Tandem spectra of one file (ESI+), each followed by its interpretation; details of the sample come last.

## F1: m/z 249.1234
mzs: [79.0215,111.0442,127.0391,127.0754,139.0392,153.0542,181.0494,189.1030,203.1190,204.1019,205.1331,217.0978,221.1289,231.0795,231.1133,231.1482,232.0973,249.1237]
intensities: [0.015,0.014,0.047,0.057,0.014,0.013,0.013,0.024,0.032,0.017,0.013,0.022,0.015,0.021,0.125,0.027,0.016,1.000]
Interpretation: Fragment formulas: 231.1133 C13H15N2O2+, 127.0754 C7H11O2+, 127.0391 C6H7O3+. The ion is C13H17N2O3+. Estimated probability 0.99. Retention time: 2.4 min.

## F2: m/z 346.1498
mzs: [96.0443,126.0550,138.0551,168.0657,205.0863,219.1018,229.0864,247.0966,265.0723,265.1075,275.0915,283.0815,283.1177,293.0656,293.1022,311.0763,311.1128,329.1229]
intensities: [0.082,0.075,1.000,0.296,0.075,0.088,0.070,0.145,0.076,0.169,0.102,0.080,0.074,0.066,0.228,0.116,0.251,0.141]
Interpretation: Assigned ions: 329.1229 C15H21O8+, 311.1128 C15H19O7+, 293.1022 C15H17O6+, 265.1075 C14H17O5+, 247.0966 C14H15O4+, 168.0657 C8H10NO3+. The ion is C15H24NO8+. Estimated probability 0.91. Retention time: 2.4 min.

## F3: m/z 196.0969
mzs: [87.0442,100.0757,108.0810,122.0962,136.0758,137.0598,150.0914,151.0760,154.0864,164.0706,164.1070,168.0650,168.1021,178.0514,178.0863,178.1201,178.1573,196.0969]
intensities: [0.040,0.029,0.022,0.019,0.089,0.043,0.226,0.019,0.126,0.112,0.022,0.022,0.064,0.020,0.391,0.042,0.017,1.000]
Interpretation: The ion is C10H14NO3+. Estimated probability 0.99. Retention time: 2.5 min.

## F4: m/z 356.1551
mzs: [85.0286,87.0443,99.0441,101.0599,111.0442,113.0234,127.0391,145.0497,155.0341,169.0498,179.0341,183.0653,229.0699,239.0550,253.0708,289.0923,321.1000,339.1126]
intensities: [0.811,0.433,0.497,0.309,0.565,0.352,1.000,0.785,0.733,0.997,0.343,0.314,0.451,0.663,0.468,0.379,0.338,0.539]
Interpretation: Fragments: 169.0498 C8H9O4+, 127.0391 C6H7O3+, 85.0286 C4H5O2+. C13H26NO10+; most likely C13H22O10 as [M+NH4]+. No structure assigned. Estimated probability 0.91. Retention time: 2.4 min.

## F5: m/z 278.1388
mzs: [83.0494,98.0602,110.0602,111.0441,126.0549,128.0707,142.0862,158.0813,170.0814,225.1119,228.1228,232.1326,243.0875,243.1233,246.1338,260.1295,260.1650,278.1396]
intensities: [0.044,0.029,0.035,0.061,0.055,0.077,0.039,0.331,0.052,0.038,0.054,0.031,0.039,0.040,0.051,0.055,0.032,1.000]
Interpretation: Peaks explained: 158.0813 C7H12NO3+, 128.0707 C6H10NO2+, 111.0441 C6H7O2+. The ion is C15H20NO4+. Estimated probability 0.99. Retention time: 2.4 min.

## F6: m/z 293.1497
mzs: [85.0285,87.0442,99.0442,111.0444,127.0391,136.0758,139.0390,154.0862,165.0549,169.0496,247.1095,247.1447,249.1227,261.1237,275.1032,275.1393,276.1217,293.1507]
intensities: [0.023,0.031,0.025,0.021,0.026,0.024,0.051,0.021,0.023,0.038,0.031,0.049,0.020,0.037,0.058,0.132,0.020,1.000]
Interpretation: The ion is C15H21N2O4+. Estimated probability 0.95. Retention time: 2.4 min.

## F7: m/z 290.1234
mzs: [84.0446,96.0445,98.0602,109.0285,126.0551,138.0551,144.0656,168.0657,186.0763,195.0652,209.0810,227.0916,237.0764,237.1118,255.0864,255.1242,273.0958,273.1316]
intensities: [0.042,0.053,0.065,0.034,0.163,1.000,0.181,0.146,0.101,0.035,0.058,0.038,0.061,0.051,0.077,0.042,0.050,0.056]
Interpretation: The ion is C12H20NO7+. Estimated probability 1.00. Retention time: 2.4 min.

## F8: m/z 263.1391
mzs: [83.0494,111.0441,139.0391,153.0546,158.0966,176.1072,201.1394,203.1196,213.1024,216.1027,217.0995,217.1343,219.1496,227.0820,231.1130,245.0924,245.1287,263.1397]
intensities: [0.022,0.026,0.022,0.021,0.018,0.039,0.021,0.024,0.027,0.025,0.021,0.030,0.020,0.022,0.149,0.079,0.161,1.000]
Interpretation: Assigned ions: 245.1287 C14H17N2O2+, 231.1130 C13H15N2O2+, 176.1072 C11H14NO+. The ion is C14H19N2O3+. Estimated probability 1.00. Retention time: 2.4 min.

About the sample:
Source given for the study: Ocean Environmental Samples
Instrument: Q Exactive
Sample: method: Q Exactive
Data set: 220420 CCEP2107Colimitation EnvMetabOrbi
